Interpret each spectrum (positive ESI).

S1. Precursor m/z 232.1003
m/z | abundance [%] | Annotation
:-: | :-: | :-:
86.0059 | 23 | C3H4NS+
86.9900 | 18 | C3H3OS+
104.0529 | 22 | C4H10NS+
110.0963 | 23 | C7H12N+
132.0112 | 19 | C4H6NO2S+
133.0316 | 28 | C5H9O2S+ (loss of C5H9NO)
138.0913 | 30 | C8H12NO+ (loss of C2H6O2S)
140.1069 | 35 | C8H14NO+ (loss of C2H4O2S)
168.0841 | 26 | C9H14NS+ (loss of CH2O2 + H2O)
186.0948 | 24 | C9H16NOS+ (loss of CH2O2)
190.0888 | 21 | C8H16NO2S+ (loss of C2H2O)
204.1056 | 14 | C9H18NO2S+ (loss of CO)
214.0902 | 26 | C10H16NO2S+ (loss of H2O)
232.1003 | 100 | C10H18NO3S+ precursor
Annotation: Best ion formula, uncertain: C10H18NO3S+. Estimated probability 0.66. Eluted at 3.5 min.
Candidates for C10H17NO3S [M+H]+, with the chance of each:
CCCCCC(=O)C1NC(C(=O)O)CS1 (in silico), p=17%
other, p=83%

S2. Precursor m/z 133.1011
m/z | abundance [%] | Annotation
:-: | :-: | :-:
55.0183 | 4 | 
55.0547 | 2 | 
72.9374 | 2 | 
74.9378 | 19 | 
79.0545 | 8 | C6H7+ (loss of C4H6)
89.0019 | 8 | 
91.0542 | 40 | C7H7+ (loss of C3H6)
92.9481 | 10 | 
103.0541 | 4 | C8H7+ (loss of C2H6)
105.0699 | 100 | C8H9+ (loss of C2H4)
106.0731 | 6 | 
115.0540 | 2 | 
115.9642 | 20 | 
133.1010 | 59 | C10H13+ precursor
Annotation: The ion is C10H13+. Possibly formed in the source. Estimated probability 0.95. Eluted at 3.5 min.

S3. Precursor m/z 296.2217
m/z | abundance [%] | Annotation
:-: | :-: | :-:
96.0443 | 2 | 
104.1071 | 4 | 
122.0599 | 14 | C7H8NO+
124.0757 | 36 | C7H10NO+
138.0909 | 2 | 
140.0708 | 2 | 
184.0735 | 2 | 
184.0962 | 2 | 
205.7583 | 2 | 
234.1851 | 100 | C15H24NO+ (loss of C2H6O2)
235.1885 | 7 | 
236.2019 | 8 | C15H26NO+ (loss of C2H4O2)
278.2128 | 2 | 
296.2211 | 60 | C17H30NO3+ precursor
Annotation: Best ion formula, uncertain: C17H30NO3+. Estimated probability 0.83. Eluted at 3.5 min.

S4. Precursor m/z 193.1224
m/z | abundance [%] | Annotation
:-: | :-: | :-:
81.0337 | 68 | C5H5O+
81.0700 | 37 | C6H9+
91.0544 | 51 | C7H7+
93.0701 | 32 | C7H9+
95.0490 | 64 | C6H7O+ (loss of C6H10O)
105.0699 | 81 | C8H9+ (loss of C4H8O2)
119.0855 | 55 | C9H11+ (loss of C3H6O2)
133.0646 | 68 | C9H9O+ (loss of C3H8O)
133.1010 | 92 | C10H13+ (loss of C2H4O2)
135.0440 | 100 | C8H7O2+ (loss of C4H10)
147.0806 | 32 | C10H11O+ (loss of C2H6O)
147.1168 | 38 | C11H15+ (loss of CH2O2)
175.1114 | 46 | C12H15O+ (loss of H2O)
193.1220 | 100 | C12H17O2+ precursor
Annotation: The ion is C12H17O2+. Estimated probability 0.98. Eluted at 3.6 min.
Candidates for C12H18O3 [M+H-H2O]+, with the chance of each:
2-furan-octanoic acid, O=C(O)CCCCCCCc1ccco1, p=46%
Jasmonic acid, CCC=CCC1C(=O)CCC1CC(=O)O, p=5%
other, p=49%

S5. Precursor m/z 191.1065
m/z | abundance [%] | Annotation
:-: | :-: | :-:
79.0544 | 4 | 
91.0542 | 13 | C7H7+
93.0701 | 5 | C7H9+ (loss of C5H6O2)
107.0491 | 12 | C7H7O+ (loss of C5H8O)
117.0699 | 67 | C9H9+ (loss of C3H6O2)
121.0653 | 4 | 
131.0855 | 100 | C10H11+ (loss of C2H4O2)
132.0888 | 4 | 
145.1014 | 15 | C11H13+ (loss of CH2O2)
159.0804 | 19 | C11H11O+ (loss of CH4O)
163.0754 | 4 | C10H11O2+ (loss of C2H4)
163.1123 | 4 | C11H15O+ (loss of CO)
173.0963 | 7 | C12H13O+ (loss of H2O)
191.1065 | 44 | C12H15O2+ precursor
Annotation: The ion is C12H15O2+. Estimated probability 1.00. Eluted at 3.6 min.

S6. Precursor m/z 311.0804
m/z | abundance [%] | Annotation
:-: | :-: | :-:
68.0498 | 7 | 
92.0494 | 6 | C6H6N+
108.0444 | 43 | C6H6NO+
154.0613 | 5 | C6H8N3O2+
155.0690 | 6 | 
156.0114 | 75 | C6H6NO2S+
156.0768 | 95 | C6H10N3O2+
157.0809 | 3 | 
173.0584 | 4 | 
218.0231 | 15 | C6H8N3O4S+ (loss of C6H7N)
230.0797 | 3 | 
236.0334 | 3 | 
245.1031 | 17 | C12H13N4O2+ (loss of H2O2S)
311.0804 | 100 | C12H15N4O4S+ precursor
Annotation: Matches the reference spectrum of Sulfadimethoxine. Formula C12H14N4O4S, ion [M+H]+, structure COc1cc(NS(=O)(=O)c2ccc(N)cc2)nc(OC)n1. The spectrum does not separate it from Sulfadoxine (COc1ncnc(NS(=O)(=O)c2ccc(N)cc2)c1OC). (Benzenoids > Benzene and substituted derivatives). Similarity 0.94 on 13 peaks. Eluted at 3.6 min.

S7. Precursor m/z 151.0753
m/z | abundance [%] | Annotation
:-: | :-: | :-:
67.0545 | 11 | C5H7+ (loss of C4H4O2)
79.0544 | 18 | C6H7+ (loss of C3H4O2)
81.0337 | 12 | C5H5O+ (loss of C4H6O)
81.0701 | 20 | C6H9+ (loss of C3H2O2)
91.0544 | 10 | C7H7+ (loss of C2H4O2)
93.0698 | 8 | C7H9+ (loss of C2H2O2)
95.0492 | 50 | C6H7O+ (loss of C3H4O)
95.0856 | 16 | C7H11+ (loss of C2O2)
105.0699 | 54 | C8H9+ (loss of CH2O2)
109.0648 | 42 | C7H9O+ (loss of C2H2O)
123.0805 | 29 | C8H11O+ (loss of CO)
133.0647 | 30 | C9H9O+ (loss of H2O)
133.1011 | 6 | 
151.0754 | 100 | C9H11O2+ precursor
Annotation: The ion is C9H11O2+. Estimated probability 1.00. Eluted at 3.7 min.

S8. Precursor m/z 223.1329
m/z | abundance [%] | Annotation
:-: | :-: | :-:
79.0544 | 10 | C6H7+
81.0336 | 10 | C5H5O+
81.0699 | 8 | C6H9+
93.0702 | 9 | C7H9+
95.0492 | 14 | C6H7O+
107.0488 | 9 | C7H7O+
109.0648 | 10 | C7H9O+
117.0701 | 12 | C9H9+
131.0853 | 8 | C10H11+ (loss of C3H8O3)
149.0959 | 22 | C10H13O+ (loss of C3H6O2)
163.0757 | 24 | C10H11O2+ (loss of C3H8O)
163.1118 | 12 | C11H15O+ (loss of C2H4O2)
205.1220 | 8 | C13H17O2+ (loss of H2O)
223.1317 | 100 | C13H19O3+ precursor
Annotation: The ion is C13H19O3+. Estimated probability 0.99. Eluted at 3.7 min.

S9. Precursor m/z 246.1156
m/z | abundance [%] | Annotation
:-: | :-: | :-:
81.0334 | 11 | C5H5O+
86.0061 | 12 | C3H4NS+
97.1015 | 11 | C7H13+
105.0006 | 15 | C3H5O2S+
124.1124 | 17 | C8H14N+
142.1229 | 70 | C8H16NO+
143.0857 | 12 | C11H11+
154.1226 | 100 | C9H16NO+ (loss of C2H4O2S)
173.0271 | 15 | C7H9O3S+ (loss of C4H11N)
182.1002 | 14 | C10H16NS+ (loss of CH2O2 + H2O)
200.1107 | 18 | C10H18NOS+ (loss of CH2O2)
218.1215 | 17 | C10H20NO2S+ (loss of CO)
228.1048 | 88 | C11H18NO2S+ (loss of H2O)
246.1158 | 88 | C11H20NO3S+ precursor
Annotation: The ion is C11H20NO3S+. Likely class: Carboxylic acids and derivatives. Estimated probability 0.98. Eluted at 3.8 min.

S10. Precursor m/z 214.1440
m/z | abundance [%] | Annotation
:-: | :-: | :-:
57.0340 | 3 | 
84.0810 | 7 | C5H10N+
86.0966 | 8 | C5H12N+
100.0757 | 13 | C5H10NO+
110.0967 | 4 | 
112.1119 | 3 | 
126.1278 | 22 | C8H16N+ (loss of C3H4O3)
141.0702 | 3 | 
150.1276 | 6 | C10H16N+ (loss of CH2O2 + H2O)
168.1383 | 100 | C10H18NO+ (loss of CH2O2)
169.1014 | 3 | 
169.1418 | 3 | 
172.1331 | 13 | C9H18NO2+ (loss of C2H2O)
214.1441 | 54 | C11H20NO3+ precursor
Annotation: Ion C11H20NO3+, likely [M+H]+ of C11H19NO3; structure open. Likely class: Carboxylic acids and derivatives. Estimated probability 0.94. Eluted at 3.9 min.
Candidates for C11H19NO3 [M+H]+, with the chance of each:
4-methyl-2-[[(Z)-4-oxopent-2-en-2-yl]amino]pentanoic acid, CC(=O)C=C(C)NC(CC(C)C)C(=O)O, p=30%
CCC(C)C(NC(C)=CC(C)=O)C(=O)O (in silico), p=3%
other, p=67%

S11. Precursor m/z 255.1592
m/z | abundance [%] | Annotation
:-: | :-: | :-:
57.0340 | 14 | C3H5O+
67.0546 | 28 | C5H7+
79.0545 | 32 | C6H7+
81.0701 | 22 | C6H9+
83.0494 | 23 | C5H7O+
93.0699 | 58 | C7H9+
95.0856 | 12 | C7H11+
97.0649 | 30 | C6H9O+
107.0855 | 34 | C8H11+
135.1169 | 100 | C10H15+
145.1015 | 11 | C11H13+
153.1272 | 25 | C10H17O+
181.1222 | 11 | C11H17O2+ (loss of C3H6O2)
255.1583 | 21 | C14H23O4+ precursor
Annotation: The ion is C14H23O4+. Estimated probability 0.99. Eluted at 3.9 min.

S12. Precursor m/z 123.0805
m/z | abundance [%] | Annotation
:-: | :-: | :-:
56.9653 | 4 | 
67.0546 | 19 | C5H7+ (loss of C3H4O)
72.9373 | 3 | 
79.0181 | 10 | C5H3O+ (loss of C3H8)
79.0544 | 8 | C6H7+ (loss of C2H4O)
81.0336 | 5 | C5H5O+ (loss of C3H6)
81.0701 | 19 | C6H9+ (loss of C2H2O)
91.0544 | 4 | C7H7+ (loss of CH4O)
93.0699 | 6 | C7H9+ (loss of CH2O)
95.0491 | 12 | C6H7O+ (loss of C2H4)
95.0856 | 22 | C7H11+ (loss of CO)
100.0243 | 5 | 
105.0699 | 5 | C8H9+ (loss of H2O)
123.0804 | 100 | C8H11O+ precursor
Annotation: The ion is C8H11O+. Estimated probability 1.00. Eluted at 3.9 min.

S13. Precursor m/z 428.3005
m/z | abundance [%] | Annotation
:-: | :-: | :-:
71.0858 | 14 | C5H11+
81.0701 | 8 | C6H9+
93.0700 | 14 | C7H9+
107.0860 | 14 | C8H11+
259.2050 | 25 | 
276.2324 | 62 | C18H30NO+
277.2160 | 19 | C18H29O2+
294.2430 | 31 | C18H32NO2+
318.2426 | 22 | C20H32NO2+
368.2797 | 100 | C21H38NO4+ (loss of C2H4O2)
369.2846 | 13 | 
410.2896 | 91 | C23H40NO5+ (loss of H2O)
411.2933 | 8 | 
428.3043 | 27 | C23H42NO6+ precursor
Annotation: The ion is C23H42NO6+. Estimated probability 0.99. Eluted at 3.9 min.

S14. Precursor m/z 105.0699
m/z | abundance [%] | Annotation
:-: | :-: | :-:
51.0234 | 1 | 
53.0391 | 6 | C4H5+ (loss of C4H4)
58.0656 | 1 | 
60.0813 | 5 | 
79.0544 | 23 | C6H7+ (loss of C2H2)
80.0577 | 1 | 
81.0336 | 1 | 
95.0490 | 3 | 
97.0075 | 2 | 
103.0542 | 21 | 
105.0699 | 100 | C8H9+ precursor
Annotation: The ion is C8H9+. Estimated probability 1.00. Eluted at 4.0 min.

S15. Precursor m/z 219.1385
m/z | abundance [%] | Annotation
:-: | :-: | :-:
91.0544 | 13 | C7H7+
105.0696 | 24 | C8H9+
107.0492 | 13 | C7H7O+
117.0700 | 40 | C9H9+
131.0857 | 46 | C10H11+ (loss of C4H8O2)
141.0702 | 12 | C11H9+ (loss of C3H10O2)
145.0648 | 31 | C10H9O+ (loss of C4H10O)
145.1013 | 100 | C11H13+ (loss of C3H6O2)
159.0808 | 45 | C11H11O+ (loss of C3H8O)
159.1171 | 43 | C12H15+ (loss of C2H4O2)
169.1010 | 44 | C13H13+ (loss of CH6O2)
173.0959 | 23 | C12H13O+ (loss of C2H6O)
187.1115 | 60 | C13H15O+ (loss of CH4O)
219.1375 | 74 | C14H19O2+ precursor
Annotation: The ion is C14H19O2+. Estimated probability 1.00. Eluted at 4.0 min.

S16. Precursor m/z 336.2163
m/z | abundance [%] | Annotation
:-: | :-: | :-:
60.0815 | 6 | C3H10N+
67.0546 | 7 | C5H7+
77.0334 | 5 | 
79.0542 | 6 | C6H7+
81.0335 | 6 | C5H5O+
85.0285 | 100 | C4H5O2+
91.0545 | 9 | C7H7+
93.0699 | 6 | C7H9+
104.1074 | 7 | C5H14NO+
105.0699 | 8 | C8H9+
109.0646 | 6 | C7H9O+
147.1169 | 31 | C11H15+
161.0959 | 6 | C11H13O+
336.2164 | 27 | C19H30NO4+ precursor
Annotation: The ion is C19H30NO4+. Likely class: Fatty Acyls. Estimated probability 1.00. Eluted at 4.0 min.

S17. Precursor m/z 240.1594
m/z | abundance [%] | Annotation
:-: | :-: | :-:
57.0340 | 4 | C3H5O+
67.0546 | 4 | C5H7+
71.0859 | 14 | C5H11+
86.0966 | 7 | C5H12N+
93.0697 | 4 | C7H9+
96.0806 | 7 | C6H10N+
99.0800 | 5 | C6H11O+
125.0003 | 15 | 
142.0861 | 72 | C7H12NO2+ (loss of C6H10O)
181.0256 | 5 | 
194.1541 | 34 | C12H20NO+ (loss of CH2O2)
209.1178 | 8 | C12H17O3+ (loss of CH5N)
238.0269 | 4 | 
240.1595 | 100 | C13H22NO3+ precursor
Annotation: The ion is C13H22NO3+. Likely class: Carboxylic acids and derivatives. Estimated probability 1.00. Eluted at 4.0 min.

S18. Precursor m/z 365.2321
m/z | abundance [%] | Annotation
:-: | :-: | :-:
79.0545 | 44 | C6H7+
81.0701 | 96 | C6H9+
93.0699 | 48 | C7H9+
95.0856 | 90 | C7H11+
105.0697 | 42 | C8H9+
107.0491 | 40 | C7H7O+
107.0855 | 37 | C8H11+
119.0855 | 82 | C9H11+
123.0804 | 38 | C8H11O+
125.0961 | 42 | C8H13O+
129.0544 | 40 | C6H9O3+
273.1848 | 49 | C18H25O2+ (loss of C3H8O3)
291.1946 | 47 | C18H27O3+ (loss of C3H6O2)
365.2336 | 100 | C21H33O5+ precursor
Annotation: The ion is C21H33O5+. Estimated probability 1.00. Eluted at 4.0 min.

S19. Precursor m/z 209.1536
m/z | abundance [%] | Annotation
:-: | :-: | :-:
67.0548 | 30 | C5H7+
79.0544 | 46 | C6H7+
81.0700 | 37 | C6H9+
83.0496 | 29 | C5H7O+
93.0698 | 79 | C7H9+
95.0489 | 53 | C6H7O+
107.0856 | 49 | C8H11+
121.0648 | 37 | C8H9O+ (loss of C5H12O)
121.1015 | 30 | C9H13+ (loss of C4H8O2)
135.0803 | 33 | C9H11O+ (loss of C4H10O)
144.9583 | 56 | 
191.1431 | 42 | C13H19O+ (loss of H2O)
203.9384 | 54 | 
209.1530 | 100 | C13H21O2+ precursor
Annotation: The ion is C13H21O2+. Estimated probability 0.99. Eluted at 4.0 min.

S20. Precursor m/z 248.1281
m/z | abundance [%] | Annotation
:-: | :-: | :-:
100.0755 | 7 | C5H10NO+
103.0543 | 15 | C8H7+
107.0492 | 11 | C7H7O+
110.0602 | 12 | C6H8NO+
120.0809 | 19 | C8H10N+
131.0495 | 15 | C9H7O+
143.0858 | 7 | C11H11+
144.0808 | 23 | C10H10N+
149.0597 | 8 | C9H9O2+ (loss of C5H9NO)
160.1122 | 97 | C11H14N+ (loss of C3H4O3)
184.1122 | 13 | C13H14N+ (loss of CH2O2 + H2O)
202.1226 | 100 | C13H16NO+ (loss of CH2O2)
206.1177 | 56 | C12H16NO2+ (loss of C2H2O)
248.1280 | 100 | C14H18NO3+ precursor
Annotation: Ion C14H18NO3+, likely [M+H]+ of C14H17NO3; structure open. Likely class: Carboxylic acids and derivatives. Estimated probability 0.99. Eluted at 4.0 min.
Candidates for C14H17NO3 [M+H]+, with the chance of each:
2-(4-oxopent-2-en-2-ylamino)-3-phenylpropanoic acid, CC(=O)C=C(C)NC(Cc1ccccc1)C(=O)O, p=44%
other, p=56%

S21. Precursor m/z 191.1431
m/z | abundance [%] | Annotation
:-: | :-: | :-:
79.0546 | 23 | C6H7+
81.0701 | 12 | C6H9+
91.0541 | 24 | C7H7+
93.0699 | 27 | C7H9+ (loss of C6H10O)
107.0492 | 20 | C7H7O+ (loss of C6H12)
107.0854 | 23 | C8H11+ (loss of C5H8O)
117.0699 | 39 | C9H9+ (loss of C4H10O)
121.0648 | 62 | C8H9O+ (loss of C5H10)
121.1011 | 13 | C9H13+ (loss of C4H6O)
131.0856 | 47 | C10H11+ (loss of C3H8O)
135.0803 | 26 | C9H11O+ (loss of C4H8)
145.1008 | 21 | C11H13+ (loss of C2H6O)
173.1325 | 23 | C13H17+ (loss of H2O)
191.1429 | 100 | C13H19O+ precursor
Annotation: The ion is C13H19O+. Estimated probability 1.00. Possibly an in-source product of S19. Eluted at 4.0 min.

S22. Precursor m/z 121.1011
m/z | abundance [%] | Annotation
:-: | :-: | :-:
53.0391 | 7 | C4H5+ (loss of C5H8)
55.0184 | 6 | 
55.0548 | 9 | C4H7+ (loss of C5H6)
65.0390 | 5 | C5H5+ (loss of C4H8)
67.0546 | 10 | C5H7+ (loss of C4H6)
79.0545 | 50 | C6H7+ (loss of C3H6)
80.9303 | 5 | 
91.0543 | 24 | C7H7+ (loss of C2H6)
92.0577 | 4 | 
93.0700 | 100 | C7H9+ (loss of C2H4)
97.0079 | 14 | 
103.0544 | 13 | 
105.0699 | 15 | C8H9+ (loss of CH4)
121.1012 | 51 | C9H13+ precursor
Annotation: The ion is C9H13+. Estimated probability 1.00. Eluted at 4.1 min.

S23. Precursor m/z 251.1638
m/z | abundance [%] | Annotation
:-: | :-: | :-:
67.0547 | 5 | C5H7+
79.0541 | 11 | C6H7+
93.0699 | 11 | C7H9+
95.0494 | 6 | C6H7O+
95.0858 | 6 | C7H11+
109.0649 | 11 | C7H9O+
117.0700 | 17 | C9H9+
121.0648 | 5 | C8H9O+
131.0853 | 7 | C10H11+
135.0806 | 12 | C9H11O+
163.0747 | 5 | C10H11O2+ (loss of C5H12O)
187.1486 | 5 | C14H19+ (loss of CH2O2 + H2O)
233.1536 | 13 | C15H21O2+ (loss of H2O)
251.1631 | 100 | C15H23O3+ precursor
Annotation: The ion is C15H23O3+. Estimated probability 1.00. Eluted at 4.1 min.

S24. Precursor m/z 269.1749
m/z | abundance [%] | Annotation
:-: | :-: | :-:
57.0340 | 28 | C3H5O+
67.0546 | 68 | C5H7+
69.0702 | 25 | C5H9+
79.0544 | 34 | C6H7+
81.0701 | 100 | C6H9+
83.0857 | 25 | C6H11+
93.0699 | 69 | C7H9+
95.0855 | 24 | C7H11+
97.0648 | 20 | C6H9O+
107.0855 | 40 | C8H11+
121.1012 | 28 | C9H13+
149.1326 | 54 | C11H17+
159.1169 | 32 | C12H15+
269.1741 | 43 | C15H25O4+ precursor
Annotation: The ion is C15H25O4+. Estimated probability 1.00. Eluted at 4.1 min.

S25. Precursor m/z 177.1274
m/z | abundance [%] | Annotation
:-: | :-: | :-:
67.0545 | 17 | C5H7+
79.0543 | 23 | C6H7+ (loss of C6H10O)
81.0700 | 20 | C6H9+ (loss of C6H8O)
91.0541 | 20 | C7H7+ (loss of C5H10O)
93.0699 | 48 | C7H9+ (loss of C5H8O)
107.0488 | 10 | C7H7O+ (loss of C5H10)
117.0698 | 31 | C9H9+ (loss of C3H8O)
121.0646 | 13 | C8H9O+ (loss of C4H8)
131.0855 | 25 | C10H11+ (loss of C2H6O)
133.1010 | 16 | C10H13+ (loss of C2H4O)
135.0801 | 11 | C9H11O+ (loss of C3H6)
149.0960 | 16 | C10H13O+ (loss of C2H4)
159.1170 | 40 | C12H15+ (loss of H2O)
177.1273 | 100 | C12H17O+ precursor
Annotation: The ion is C12H17O+. Estimated probability 1.00. Eluted at 4.1 min.

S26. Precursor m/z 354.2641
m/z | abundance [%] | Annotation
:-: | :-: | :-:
67.0545 | 9 | C5H7+
71.0858 | 9 | C5H11+
81.0701 | 8 | C6H9+
93.0699 | 11 | C7H9+
99.0805 | 9 | C6H11O+
107.0856 | 7 | C8H11+
161.1323 | 8 | C12H17+
259.2051 | 8 | C18H27O+ (loss of C2H9NO3)
276.2318 | 23 | C18H30NO+ (loss of C2H6O3)
277.2146 | 17 | 
294.2426 | 100 | C18H32NO2+ (loss of C2H4O2)
295.2458 | 7 | 
336.2529 | 14 | C20H34NO3+ (loss of H2O)
354.2636 | 30 | C20H36NO4+ precursor
Annotation: The ion is C20H36NO4+. Estimated probability 1.00. Eluted at 4.1 min.

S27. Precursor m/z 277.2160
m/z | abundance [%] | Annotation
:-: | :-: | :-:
67.0545 | 21 | C5H7+
79.0545 | 36 | C6H7+
81.0700 | 38 | C6H9+
93.0700 | 66 | C7H9+
95.0855 | 35 | C7H11+
105.0702 | 21 | C8H9+
107.0856 | 42 | C8H11+
109.1012 | 23 | C8H13+
119.0855 | 21 | C9H11+
121.1013 | 40 | C9H13+
135.1171 | 30 | C10H15+
147.1169 | 21 | C11H15+
149.1326 | 28 | C11H17+
277.2161 | 100 | C18H29O2+ precursor
Annotation: The ion is C18H29O2+. Estimated probability 1.00. Eluted at 4.2 min.

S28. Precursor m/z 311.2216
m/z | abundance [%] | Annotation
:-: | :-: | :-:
55.0183 | 36 | C3H3O+
55.0547 | 19 | C4H7+
67.0547 | 11 | C5H7+
81.0702 | 12 | C6H9+
83.0858 | 12 | C6H11+
93.0698 | 8 | C7H9+
95.0491 | 8 | C6H7O+
107.0854 | 7 | C8H11+
111.0805 | 100 | C7H11O+
121.1010 | 11 | C9H13+
149.0962 | 6 | C10H13O+
163.1125 | 7 | C11H15O+
167.1065 | 7 | C10H15O2+
311.2222 | 20 | C18H31O4+ precursor
Annotation: The ion is C18H31O4+. Another ion of the same compound would help confirm this. Estimated probability 0.98. Eluted at 4.2 min.

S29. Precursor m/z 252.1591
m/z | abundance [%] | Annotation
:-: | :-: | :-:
55.0183 | 13 | C3H3O+
55.0546 | 3 | C4H7+
69.0702 | 1 | C5H9+
81.0700 | 1 | C6H9+
83.0856 | 4 | C6H11+
96.0809 | 6 | C6H10N+
111.0804 | 31 | C7H11O+
136.0758 | 3 | C8H10NO+
140.0705 | 1 | C7H10NO2+
142.0862 | 9 | C7H12NO2+
168.0655 | 1 | C8H10NO3+ (loss of C6H12)
206.1540 | 16 | C13H20NO+ (loss of CH2O2)
234.1490 | 14 | C14H20NO2+ (loss of H2O)
252.1593 | 100 | C14H22NO3+ precursor
Annotation: Ion C14H22NO3+, likely [M+H]+ of C14H21NO3; structure open. Estimated probability 0.82. Eluted at 4.3 min.

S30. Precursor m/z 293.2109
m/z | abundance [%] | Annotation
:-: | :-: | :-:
55.0546 | 9 | C4H7+
67.0544 | 12 | C5H7+
81.0701 | 12 | C6H9+
83.0856 | 11 | C6H11+
93.0698 | 10 | C7H9+
95.0491 | 25 | C6H7O+
95.0855 | 13 | C7H11+
107.0856 | 9 | C8H11+
149.0959 | 9 | C10H13O+
151.1117 | 28 | C10H15O+
163.1116 | 12 | C11H15O+
165.1272 | 11 | C11H17O+
275.2008 | 17 | C18H27O2+ (loss of H2O)
293.2105 | 100 | C18H29O3+ precursor
Annotation: The ion is C18H29O3+. Estimated probability 1.00. Eluted at 4.3 min.

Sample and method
Species: Mus musculus
Instrument: Q Exactive
Method: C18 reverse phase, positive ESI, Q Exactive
Extract: methanol-water (1:1)
Sex: female
Material: kidney
Data set: ABX 3D Mouse Plates 17-21
